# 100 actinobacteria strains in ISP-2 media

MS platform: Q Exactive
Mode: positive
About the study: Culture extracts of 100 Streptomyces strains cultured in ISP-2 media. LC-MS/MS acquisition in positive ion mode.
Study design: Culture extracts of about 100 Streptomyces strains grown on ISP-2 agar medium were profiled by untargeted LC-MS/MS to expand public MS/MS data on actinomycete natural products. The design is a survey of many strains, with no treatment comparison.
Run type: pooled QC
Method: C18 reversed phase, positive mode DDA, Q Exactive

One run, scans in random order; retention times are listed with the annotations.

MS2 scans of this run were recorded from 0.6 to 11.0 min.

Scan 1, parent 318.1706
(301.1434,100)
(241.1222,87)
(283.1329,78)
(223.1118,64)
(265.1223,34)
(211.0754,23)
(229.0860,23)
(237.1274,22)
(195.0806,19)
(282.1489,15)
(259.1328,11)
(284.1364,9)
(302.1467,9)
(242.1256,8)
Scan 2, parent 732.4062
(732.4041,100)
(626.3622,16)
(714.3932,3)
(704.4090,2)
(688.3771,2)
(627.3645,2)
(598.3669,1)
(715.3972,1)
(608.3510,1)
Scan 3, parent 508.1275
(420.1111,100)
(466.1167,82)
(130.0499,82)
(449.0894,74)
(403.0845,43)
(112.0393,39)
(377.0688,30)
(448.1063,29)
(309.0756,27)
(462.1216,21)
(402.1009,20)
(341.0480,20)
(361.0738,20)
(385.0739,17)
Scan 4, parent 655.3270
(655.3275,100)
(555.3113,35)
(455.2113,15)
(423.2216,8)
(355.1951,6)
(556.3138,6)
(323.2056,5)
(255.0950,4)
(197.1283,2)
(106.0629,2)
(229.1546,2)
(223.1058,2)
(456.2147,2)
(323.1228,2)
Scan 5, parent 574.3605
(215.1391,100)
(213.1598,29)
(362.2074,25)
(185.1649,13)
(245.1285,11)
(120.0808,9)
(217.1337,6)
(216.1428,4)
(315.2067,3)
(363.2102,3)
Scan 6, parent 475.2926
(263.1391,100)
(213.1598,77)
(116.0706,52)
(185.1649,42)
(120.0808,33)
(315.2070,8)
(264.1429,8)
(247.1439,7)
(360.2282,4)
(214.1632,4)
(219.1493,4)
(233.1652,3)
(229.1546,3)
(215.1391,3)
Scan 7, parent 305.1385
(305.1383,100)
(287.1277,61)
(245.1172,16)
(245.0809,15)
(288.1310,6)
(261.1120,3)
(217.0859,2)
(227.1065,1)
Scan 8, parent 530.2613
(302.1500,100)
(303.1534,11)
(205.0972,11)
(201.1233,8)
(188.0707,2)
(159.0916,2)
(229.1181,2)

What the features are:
1 (318.1706): Ion formula probably C18H24NO4+. Retention 3.7 min.
Peak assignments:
  301.1434: C18H21O4+
  283.1329: C18H19O3+
  282.1489: C18H20NO2+
  265.1223: C18H17O2+
  259.1328: C16H19O3+
  241.1222: C16H17O2+
  237.1274: C17H17O+
  229.0860: C14H13O3+
  223.1118: C16H15O+
2 (732.4062): Formula C47H54FNO5 ([M+H]+), rings plus double bonds: 21. No structure assigned. Retention 3.6 min.
Peak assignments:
  732.4041: precursor
  714.3932: C47H53FNO4+
  704.4090: C46H55FNO4+
  688.3771: C45H51FNO4+
3 (508.1275): Ion C23H26NO10S+, likely [M+H]+ of C23H25NO10S; structure open. Retention 4.1 min.
Peak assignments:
  466.1167: C21H24NO9S+
  462.1216: C22H24NO8S+
  449.0894: C21H21O9S+
  448.1063: C21H22NO8S+
  420.1111: C20H22NO7S+
  403.0845: C20H19O7S+
  402.1009: C20H20NO6S+
  385.0739: C20H17O6S+
  377.0688: C18H17O7S+
  361.0738: C18H17O6S+
  341.0480: C18H13O5S+
  309.0756: C18H13O5+
  130.0499: C5H8NO3+
  112.0393: C5H6NO2+
4 (655.3270): Ion C27H48N6NaO11+, likely [M+Na]+ of C27H48N6O11; structure open. Likely class: Fatty Acyls. Retention 3.4 min.
Peak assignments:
  655.3275: precursor
  555.3113: C23H44N6NaO8+
  255.0950: C9H16N2NaO5+
  229.1546: C11H21N2O3+
  223.1058: C9H16N2NaO3+
  197.1283: C10H17N2O2+
  106.0629: C5H9NNa+
5 (574.3605): Ion C30H48N5O6+, likely [M+H]+ of C30H47N5O6; structure open. Retention 3.7 min.
Peak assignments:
  362.2074: C19H28N3O4+
  245.1285: C14H17N2O2+
  217.1337: C13H17N2O+
  215.1391: C10H19N2O3+
  213.1598: C11H21N2O2+
  185.1649: C10H21N2O+
  120.0808: C8H10N+
6 (475.2926): Ion C25H39N4O5+, likely [M+H]+ of C25H38N4O5; structure open. Retention 3.3 min.
Peak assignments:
  315.2070: C19H27N2O2+
  263.1391: C14H19N2O3+
  247.1439: C14H19N2O2+
  213.1598: C11H21N2O2+
  185.1649: C10H21N2O+
  120.0808: C8H10N+
  116.0706: C5H10NO2+
Structure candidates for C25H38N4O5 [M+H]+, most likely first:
  CC(C)CC(N)C(=O)NC(C(=O)NC(Cc1ccccc1)C(=O)N1CCCC1C(=O)O)C(C)C (in silico) 6%
  CCC(C)C(N)C(=O)NC(C(=O)NC(Cc1ccccc1)C(=O)N1CCCC1C(=O)O)C(C)C (in silico) 4%
  other 90%
7 (305.1385): Ion C17H21O5+, likely [M+H]+ of C17H20O5; structure open. Retention 3.7 min.
Peak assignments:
  305.1383: precursor
  287.1277: C17H19O4+
  261.1120: C15H17O4+
  245.1172: C15H17O3+
  245.0809: C14H13O4+
8 (530.2613): Ion C26H36N5O7+, likely [M+H]+ of C26H35N5O7; structure open. Retention 3.4 min.
Peak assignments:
  302.1500: C16H20N3O3+
  205.0972: C11H13N2O2+
  201.1233: C9H17N2O3+
Structure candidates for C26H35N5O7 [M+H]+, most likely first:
  CCC(C)C(NC(=O)C(N)CC(=O)O)C(=O)N1CCCC1C(=O)NC(Cc1c[nH]c2ccccc12)C(=O)O (in silico) 6%
  CC(C)CC(NC(=O)C(N)CC(=O)O)C(=O)N1CCCC1C(=O)NC(Cc1c[nH]c2ccccc12)C(=O)O (in silico) 5%
  other 89%
